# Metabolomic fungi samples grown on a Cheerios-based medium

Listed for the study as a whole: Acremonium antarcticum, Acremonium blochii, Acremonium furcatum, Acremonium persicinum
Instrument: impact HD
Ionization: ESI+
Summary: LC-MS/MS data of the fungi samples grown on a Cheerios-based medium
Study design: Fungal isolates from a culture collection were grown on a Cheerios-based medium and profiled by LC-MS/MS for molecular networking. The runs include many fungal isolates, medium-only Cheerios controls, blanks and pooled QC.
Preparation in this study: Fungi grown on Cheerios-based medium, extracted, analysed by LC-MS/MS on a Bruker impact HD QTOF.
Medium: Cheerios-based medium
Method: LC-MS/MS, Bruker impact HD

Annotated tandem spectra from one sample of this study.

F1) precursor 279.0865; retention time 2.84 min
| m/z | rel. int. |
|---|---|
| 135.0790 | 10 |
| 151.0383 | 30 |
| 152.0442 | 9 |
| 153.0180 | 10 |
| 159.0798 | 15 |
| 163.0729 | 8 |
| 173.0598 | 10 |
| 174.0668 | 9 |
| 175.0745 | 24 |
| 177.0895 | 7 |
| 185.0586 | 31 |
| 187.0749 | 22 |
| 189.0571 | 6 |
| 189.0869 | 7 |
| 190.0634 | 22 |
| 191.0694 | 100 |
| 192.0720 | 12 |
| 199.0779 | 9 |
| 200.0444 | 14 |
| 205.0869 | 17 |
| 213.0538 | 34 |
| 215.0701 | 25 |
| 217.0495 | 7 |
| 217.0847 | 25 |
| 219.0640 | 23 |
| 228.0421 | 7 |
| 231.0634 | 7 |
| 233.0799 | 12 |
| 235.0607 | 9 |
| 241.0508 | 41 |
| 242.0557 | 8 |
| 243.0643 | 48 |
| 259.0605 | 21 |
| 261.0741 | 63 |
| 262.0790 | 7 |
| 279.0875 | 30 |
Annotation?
Main product ions: 261.0741 C14H13O5+, 243.0643 C14H11O4+, 213.0538 C13H9O3+, 191.0694 C11H11O3+. Ion C14H15O6+, likely [M+H]+ of C14H14O6; structure open.

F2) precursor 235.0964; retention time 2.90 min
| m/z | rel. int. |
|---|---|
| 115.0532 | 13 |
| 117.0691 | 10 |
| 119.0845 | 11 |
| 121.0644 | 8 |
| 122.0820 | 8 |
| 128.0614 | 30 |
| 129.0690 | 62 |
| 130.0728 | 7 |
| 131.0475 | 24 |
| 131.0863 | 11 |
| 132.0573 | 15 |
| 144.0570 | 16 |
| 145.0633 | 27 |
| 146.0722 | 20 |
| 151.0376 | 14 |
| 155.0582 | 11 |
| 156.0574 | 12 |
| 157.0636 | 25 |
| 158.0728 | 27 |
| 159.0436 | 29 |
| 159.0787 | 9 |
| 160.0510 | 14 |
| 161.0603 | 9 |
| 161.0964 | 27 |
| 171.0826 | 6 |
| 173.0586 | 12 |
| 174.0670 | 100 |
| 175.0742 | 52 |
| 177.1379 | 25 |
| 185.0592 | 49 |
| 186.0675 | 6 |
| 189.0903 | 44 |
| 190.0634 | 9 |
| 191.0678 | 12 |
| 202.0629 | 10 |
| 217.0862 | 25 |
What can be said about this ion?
Main product ions: 185.0592 C12H9O2+, 175.0742 C11H11O2+, 129.0690 C10H9+. Ion C13H15O4+, likely [M+H]+ of C13H14O4; structure open.

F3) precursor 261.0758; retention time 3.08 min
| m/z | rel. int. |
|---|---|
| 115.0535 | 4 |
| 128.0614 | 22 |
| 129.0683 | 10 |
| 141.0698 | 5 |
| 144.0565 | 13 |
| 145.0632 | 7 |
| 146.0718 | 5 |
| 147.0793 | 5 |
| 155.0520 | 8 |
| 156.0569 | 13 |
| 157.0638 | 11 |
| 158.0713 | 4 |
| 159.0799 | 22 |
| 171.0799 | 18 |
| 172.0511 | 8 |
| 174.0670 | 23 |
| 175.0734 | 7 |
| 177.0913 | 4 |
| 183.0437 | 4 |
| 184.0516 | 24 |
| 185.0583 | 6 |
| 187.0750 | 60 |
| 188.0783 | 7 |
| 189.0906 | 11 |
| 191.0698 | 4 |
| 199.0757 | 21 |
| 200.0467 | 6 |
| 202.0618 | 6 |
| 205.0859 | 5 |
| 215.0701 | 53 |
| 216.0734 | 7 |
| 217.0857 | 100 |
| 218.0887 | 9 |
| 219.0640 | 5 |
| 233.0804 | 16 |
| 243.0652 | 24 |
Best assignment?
Fragments: 243.0652 C14H11O4+, 217.0857 C13H13O3+, 215.0701 C13H11O3+, 187.0750 C12H11O2+, 171.0799 C12H11O+, 159.0799 C11H11O+. Ion C14H13O5+, likely [M+H]+ of C14H12O5; structure open.

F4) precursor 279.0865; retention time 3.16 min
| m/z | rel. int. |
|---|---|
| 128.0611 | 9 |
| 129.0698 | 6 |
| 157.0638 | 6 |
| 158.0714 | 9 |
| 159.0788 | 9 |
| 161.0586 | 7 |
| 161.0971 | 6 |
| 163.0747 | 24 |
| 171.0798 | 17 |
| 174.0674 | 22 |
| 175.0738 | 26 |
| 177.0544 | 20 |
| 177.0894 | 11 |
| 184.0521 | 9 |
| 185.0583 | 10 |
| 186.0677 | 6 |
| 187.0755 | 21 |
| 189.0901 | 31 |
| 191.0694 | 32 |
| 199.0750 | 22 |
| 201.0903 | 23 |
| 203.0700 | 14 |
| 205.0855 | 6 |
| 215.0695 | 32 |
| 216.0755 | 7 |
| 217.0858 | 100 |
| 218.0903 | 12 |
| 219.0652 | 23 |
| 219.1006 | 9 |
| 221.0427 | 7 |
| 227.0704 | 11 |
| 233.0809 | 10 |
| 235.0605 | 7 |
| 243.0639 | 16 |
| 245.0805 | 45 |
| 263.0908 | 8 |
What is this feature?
Ion C14H15O6+, likely [M+H]+ of C14H14O6; structure open.

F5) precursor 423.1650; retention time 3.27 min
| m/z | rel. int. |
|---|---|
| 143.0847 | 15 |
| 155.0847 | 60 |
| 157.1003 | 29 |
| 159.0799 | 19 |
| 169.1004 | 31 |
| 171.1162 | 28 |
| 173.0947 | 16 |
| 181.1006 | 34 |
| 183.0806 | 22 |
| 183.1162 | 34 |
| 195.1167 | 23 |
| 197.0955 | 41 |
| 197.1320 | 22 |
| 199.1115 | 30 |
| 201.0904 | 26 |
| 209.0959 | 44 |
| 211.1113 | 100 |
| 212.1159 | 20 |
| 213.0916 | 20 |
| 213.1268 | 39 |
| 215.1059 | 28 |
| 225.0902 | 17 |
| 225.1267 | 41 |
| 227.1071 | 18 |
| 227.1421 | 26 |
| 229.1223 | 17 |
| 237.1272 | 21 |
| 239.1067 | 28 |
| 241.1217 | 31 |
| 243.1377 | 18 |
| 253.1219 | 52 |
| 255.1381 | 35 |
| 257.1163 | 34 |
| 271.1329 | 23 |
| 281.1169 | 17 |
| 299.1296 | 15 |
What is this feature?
Fragment formulas: 253.1219 C17H17O2+, 211.1113 C15H15O+, 209.0959 C15H13O+, 155.0847 C12H11+. Ion C21H27O9+, likely [M+H]+ of C21H26O9; structure open.

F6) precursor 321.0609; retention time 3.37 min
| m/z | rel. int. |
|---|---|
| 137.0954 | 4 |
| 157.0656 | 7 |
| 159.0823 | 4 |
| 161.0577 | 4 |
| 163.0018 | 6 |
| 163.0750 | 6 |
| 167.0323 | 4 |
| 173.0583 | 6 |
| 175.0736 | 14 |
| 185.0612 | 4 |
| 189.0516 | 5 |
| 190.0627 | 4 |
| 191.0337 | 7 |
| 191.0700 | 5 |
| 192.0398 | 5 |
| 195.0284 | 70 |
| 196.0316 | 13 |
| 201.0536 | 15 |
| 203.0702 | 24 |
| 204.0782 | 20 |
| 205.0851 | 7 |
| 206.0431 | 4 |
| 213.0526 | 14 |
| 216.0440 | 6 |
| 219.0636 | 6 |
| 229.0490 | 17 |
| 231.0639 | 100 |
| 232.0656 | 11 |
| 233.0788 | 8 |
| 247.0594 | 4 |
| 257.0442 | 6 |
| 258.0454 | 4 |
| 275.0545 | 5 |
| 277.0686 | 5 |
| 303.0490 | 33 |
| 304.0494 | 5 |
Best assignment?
Fragment formulas: 303.0490 C15H11O7+, 231.0639 C13H11O4+, 229.0490 C13H9O4+, 203.0702 C12H11O3+, 201.0536 C12H9O3+, 195.0284 C9H7O5+. Ion C15H13O8+, likely [M+H]+ of C15H12O8; structure open.

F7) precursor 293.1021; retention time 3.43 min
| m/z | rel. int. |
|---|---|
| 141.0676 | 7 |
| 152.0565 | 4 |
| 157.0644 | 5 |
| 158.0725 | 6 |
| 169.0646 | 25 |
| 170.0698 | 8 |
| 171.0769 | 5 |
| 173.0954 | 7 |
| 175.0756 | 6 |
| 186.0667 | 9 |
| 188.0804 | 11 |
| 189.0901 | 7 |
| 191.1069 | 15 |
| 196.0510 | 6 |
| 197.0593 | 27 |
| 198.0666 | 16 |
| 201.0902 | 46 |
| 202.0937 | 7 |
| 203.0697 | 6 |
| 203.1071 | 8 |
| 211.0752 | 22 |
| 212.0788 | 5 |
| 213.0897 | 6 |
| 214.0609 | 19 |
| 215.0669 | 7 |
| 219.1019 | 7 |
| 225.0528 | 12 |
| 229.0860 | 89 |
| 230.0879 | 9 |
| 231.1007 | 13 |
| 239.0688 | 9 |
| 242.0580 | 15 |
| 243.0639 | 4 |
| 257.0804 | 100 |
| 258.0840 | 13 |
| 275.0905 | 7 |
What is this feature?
Main product ions: 257.0804 C15H13O4+, 229.0860 C14H13O3+, 211.0752 C14H11O2+, 201.0902 C13H13O2+, 197.0593 C13H9O2+, 169.0646 C12H9O+. Ion C15H17O6+, likely [M+H]+ of C15H16O6; structure open.
Possible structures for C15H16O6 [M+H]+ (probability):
- Altenuene, COc1cc(O)c2c(c1)C1=CC(O)C(O)CC1(C)OC2=O 12%
- something else 88%

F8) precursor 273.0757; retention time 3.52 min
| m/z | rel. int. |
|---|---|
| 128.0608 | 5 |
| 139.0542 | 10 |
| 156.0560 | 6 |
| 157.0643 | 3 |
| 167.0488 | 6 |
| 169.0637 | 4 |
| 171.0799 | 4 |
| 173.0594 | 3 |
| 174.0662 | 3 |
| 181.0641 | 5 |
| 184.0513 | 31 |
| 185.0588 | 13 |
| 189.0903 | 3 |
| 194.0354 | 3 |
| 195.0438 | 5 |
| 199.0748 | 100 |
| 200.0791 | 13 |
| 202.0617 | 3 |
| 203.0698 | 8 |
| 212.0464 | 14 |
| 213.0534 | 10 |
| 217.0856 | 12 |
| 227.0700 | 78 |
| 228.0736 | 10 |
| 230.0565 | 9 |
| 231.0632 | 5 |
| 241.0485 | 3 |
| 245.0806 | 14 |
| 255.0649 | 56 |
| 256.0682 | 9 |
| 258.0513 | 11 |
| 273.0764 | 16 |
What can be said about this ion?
Composition C15H13O5+; not identified further.
